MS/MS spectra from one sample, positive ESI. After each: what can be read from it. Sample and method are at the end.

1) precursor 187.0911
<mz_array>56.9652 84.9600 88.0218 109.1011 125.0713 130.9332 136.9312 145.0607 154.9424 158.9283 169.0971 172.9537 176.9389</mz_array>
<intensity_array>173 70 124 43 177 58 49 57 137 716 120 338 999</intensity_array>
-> Unassigned. It comes off at 202 s.

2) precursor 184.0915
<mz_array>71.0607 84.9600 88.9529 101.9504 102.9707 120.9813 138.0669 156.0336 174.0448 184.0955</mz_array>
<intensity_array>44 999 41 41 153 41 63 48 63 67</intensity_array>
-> No annotation. It comes off at 203 s.

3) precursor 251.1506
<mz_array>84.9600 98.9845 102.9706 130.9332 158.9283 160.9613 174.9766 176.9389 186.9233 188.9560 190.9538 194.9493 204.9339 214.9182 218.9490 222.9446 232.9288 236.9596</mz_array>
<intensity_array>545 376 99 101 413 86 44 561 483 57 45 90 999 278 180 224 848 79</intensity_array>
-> Unassigned. It comes off at 220 s.

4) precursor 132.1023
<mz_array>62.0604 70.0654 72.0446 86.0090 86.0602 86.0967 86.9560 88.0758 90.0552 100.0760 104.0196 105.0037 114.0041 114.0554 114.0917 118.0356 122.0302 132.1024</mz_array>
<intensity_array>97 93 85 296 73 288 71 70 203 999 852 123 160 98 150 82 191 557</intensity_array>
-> C6H14NO2+; most likely C6H13NO2 as [M+H]+. No structure assigned. Confidence 0.94. It comes off at 259 s.
Peaks:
  132.1024 C6H14NO2+ (precursor)
  114.0917 C6H12NO+ (H2O lost)
  100.0760 C5H10NO+ (CH4O lost)
  90.0552 C3H8NO2+ (C3H6 lost)
  88.0758 C4H10NO+ (C2H4O lost)
  86.0967 C5H12N+ (CH2O2 lost)
  86.0602 C4H8NO+ (C2H6O lost)
  72.0446 C3H6NO+ (C3H8O lost)
  70.0654 C4H8N+ (C2H6O2 lost)
  62.0604 C2H8NO+ (C4H6O lost)

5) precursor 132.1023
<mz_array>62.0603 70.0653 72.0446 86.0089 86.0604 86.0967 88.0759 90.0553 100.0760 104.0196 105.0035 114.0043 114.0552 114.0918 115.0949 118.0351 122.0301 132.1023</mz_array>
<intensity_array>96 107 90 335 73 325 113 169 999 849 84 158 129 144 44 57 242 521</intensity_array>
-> C6H14NO2+; most likely C6H13NO2 as [M+H]+. No structure assigned. Confidence 0.94. It comes off at 263 s.
Peaks:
  132.1023 C6H14NO2+ (precursor)
  114.0918 C6H12NO+ (H2O lost)
  100.0760 C5H10NO+ (CH4O lost)
  90.0553 C3H8NO2+ (C3H6 lost)
  88.0759 C4H10NO+ (C2H4O lost)
  86.0967 C5H12N+ (CH2O2 lost)
  86.0604 C4H8NO+ (C2H6O lost)
  72.0446 C3H6NO+ (C3H8O lost)
  70.0653 C4H8N+ (C2H6O2 lost)
  62.0603 C2H8NO+ (C4H6O lost)

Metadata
Acquired on: Q Exactive
Preparation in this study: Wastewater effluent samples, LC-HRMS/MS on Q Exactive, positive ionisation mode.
Material: wastewater effluent
Method: positive mode LC-MS/MS Q Exactive
Data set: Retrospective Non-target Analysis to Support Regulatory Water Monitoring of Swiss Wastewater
Keywords: wastewater, wastewater effluent
